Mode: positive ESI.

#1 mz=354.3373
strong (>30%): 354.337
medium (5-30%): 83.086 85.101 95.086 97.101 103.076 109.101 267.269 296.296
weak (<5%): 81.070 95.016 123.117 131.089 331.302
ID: The ion is C22H44NO2+. This ion alone may not settle the call. Confidence 0.91. Retention 12.0 min.
Assigned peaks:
  354.337 C22H44NO2+ (precursor)
  296.296 C19H38NO+
  267.269 C18H35O+
  123.117 C9H15+
  109.101 C8H13+
  103.076 C5H11O2+
  97.101 C7H13+
  95.086 C7H11+
  85.101 C6H13+
  83.086 C6H11+
  81.070 C6H9+

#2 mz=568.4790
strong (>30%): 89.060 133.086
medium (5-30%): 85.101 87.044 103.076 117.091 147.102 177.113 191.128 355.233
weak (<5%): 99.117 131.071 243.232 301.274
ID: Likely formula C30H62O8 ([M+NH4]+, ion C30H66NO8+). Likely class: Organooxygen compounds. Confidence 0.97. Retention 11.6 min.
Ranked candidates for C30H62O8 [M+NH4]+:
  CCCCCCCCCCCCCOCC(C)OCC(C)OCC(C)OCCOCCOCCOCCO (0.21)
  CCCCCCCCCCCCCOCCOCC(C)OCC(C)OCC(C)OCCOCCOCCO (in silico) (0.03)
  something else (0.76)
Assigned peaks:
  355.233 C16H35O8+
  191.128 C9H19O4+
  147.102 C7H15O3+
  117.091 C6H13O2+
  103.076 C5H11O2+
  87.044 C4H7O2+
  85.101 C6H13+

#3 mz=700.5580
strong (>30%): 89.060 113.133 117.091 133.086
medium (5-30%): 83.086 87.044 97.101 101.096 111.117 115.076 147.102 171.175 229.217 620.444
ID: Likely formula C36H74O11 ([M+NH4]+, ion C36H78NO11+). Likely class: Organooxygen compounds. Confidence 0.93. Retention 11.5 min.
Ranked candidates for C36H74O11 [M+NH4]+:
  CCCCCCCCOCC(C)OCC(C)OCC(C)OCC(C)OCC(C)OCC(C)OCC(C)OCC(C)OCCOCCO (in silico) (0.17)
  something else (0.83)
Assigned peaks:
  229.217 C14H29O2+
  171.175 C11H23O+
  147.102 C7H15O3+
  117.091 C6H13O2+
  115.076 C6H11O2+
  113.133 C8H17+
  111.117 C8H15+
  101.096 C6H13O+
  97.101 C7H13+
  89.060 C4H9O2+
  87.044 C4H7O2+
  83.086 C6H11+

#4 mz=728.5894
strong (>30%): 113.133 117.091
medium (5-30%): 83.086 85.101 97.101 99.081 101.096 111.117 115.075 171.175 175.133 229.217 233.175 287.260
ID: Likely formula C38H78O11 ([M+NH4]+, ion C38H82NO11+). Likely class: Organooxygen compounds. Confidence 0.95. Retention 12.0 min.
Ranked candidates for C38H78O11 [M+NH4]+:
  CCCCCCCCOC(C)COC(C)COC(C)COC(C)COC(C)COC(C)COC(C)COC(C)COC(C)COC(C)CO (0.15)
  CCCCCCCCOCC(C)OCC(C)OCC(C)OCC(C)OCC(C)OCC(C)OCC(C)OCC(C)OCC(C)OCC(C)O (in silico) (0.12)
  something else (0.73)
Assigned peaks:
  233.175 C12H25O4+
  229.217 C14H29O2+
  175.133 C9H19O3+
  171.175 C11H23O+
  117.091 C6H13O2+
  115.075 C6H11O2+
  113.133 C8H17+
  111.117 C8H15+
  101.096 C6H13O+
  99.081 C6H11O+
  97.101 C7H13+
  85.101 C6H13+
  83.086 C6H11+

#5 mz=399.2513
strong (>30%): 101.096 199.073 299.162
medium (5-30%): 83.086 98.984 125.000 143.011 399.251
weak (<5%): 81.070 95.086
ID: [M+H]+ of C18H39O7P. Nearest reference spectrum Tri(butoxyethyl)phosphate, CCCCOCCOP(=O)(OCCOCCCC)OCCOCCCC; the fit is partial, so an isomer is as likely. Compound class: Organic phosphoric acids and derivatives. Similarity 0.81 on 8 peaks. Retention 11.6 min.
Assigned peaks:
  399.251 C18H40O7P+ (precursor)
  299.162 C12H28O6P+
  199.073 C6H16O5P+
  143.011 C2H8O5P+
  125.000 C2H6O4P+
  101.096 C6H13O+
  98.984 H4O4P+
  83.086 C6H11+

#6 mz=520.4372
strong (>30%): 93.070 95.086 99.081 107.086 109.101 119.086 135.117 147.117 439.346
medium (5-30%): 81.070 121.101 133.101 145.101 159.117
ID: Best ion formula, uncertain: C32H58NO4+. Confidence 0.80. Retention 11.7 min.
Assigned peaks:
  159.117 C12H15+
  147.117 C11H15+
  145.101 C11H13+
  135.117 C10H15+
  121.101 C9H13+
  119.086 C9H11+
  109.101 C8H13+
  107.086 C8H11+
  99.081 C6H11O+
  95.086 C7H11+
  93.070 C7H9+
  81.070 C6H9+

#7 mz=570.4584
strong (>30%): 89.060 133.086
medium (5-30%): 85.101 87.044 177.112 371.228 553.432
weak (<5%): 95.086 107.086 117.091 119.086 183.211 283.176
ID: The ion is C29H64NO9+. Likely class: Organooxygen compounds. Confidence 0.98. Retention 11.7 min.
Assigned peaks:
  553.432 C29H61O9+
  371.228 C16H35O9+
  177.112 C8H17O4+
  117.091 C6H13O2+
  107.086 C8H11+
  95.086 C7H11+
  89.060 C4H9O2+
  87.044 C4H7O2+
  85.101 C6H13+

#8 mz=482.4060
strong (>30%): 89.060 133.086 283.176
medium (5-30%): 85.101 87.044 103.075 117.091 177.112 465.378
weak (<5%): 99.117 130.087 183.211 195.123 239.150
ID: Likely formula C25H52O7 ([M+NH4]+, ion C25H56NO7+). Likely class: Organooxygen compounds. Confidence 0.97. Retention 11.5 min.
Ranked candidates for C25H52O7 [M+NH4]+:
  CCCCCCCCCCCCCOCCOCCOCCOCCOCCOCCO (0.30)
  CC(C)CCCCCCCCCCOCCOCCOCCOCCOCCOCCO (0.09)
  something else (0.61)
Assigned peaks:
  465.378 C25H53O7+
  283.176 C12H27O7+
  195.123 C8H19O5+
  117.091 C6H13O2+
  103.075 C5H11O2+
  87.044 C4H7O2+
  85.101 C6H13+

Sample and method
Source given for the study: environmental samples
Acquired on: Q Exactive
This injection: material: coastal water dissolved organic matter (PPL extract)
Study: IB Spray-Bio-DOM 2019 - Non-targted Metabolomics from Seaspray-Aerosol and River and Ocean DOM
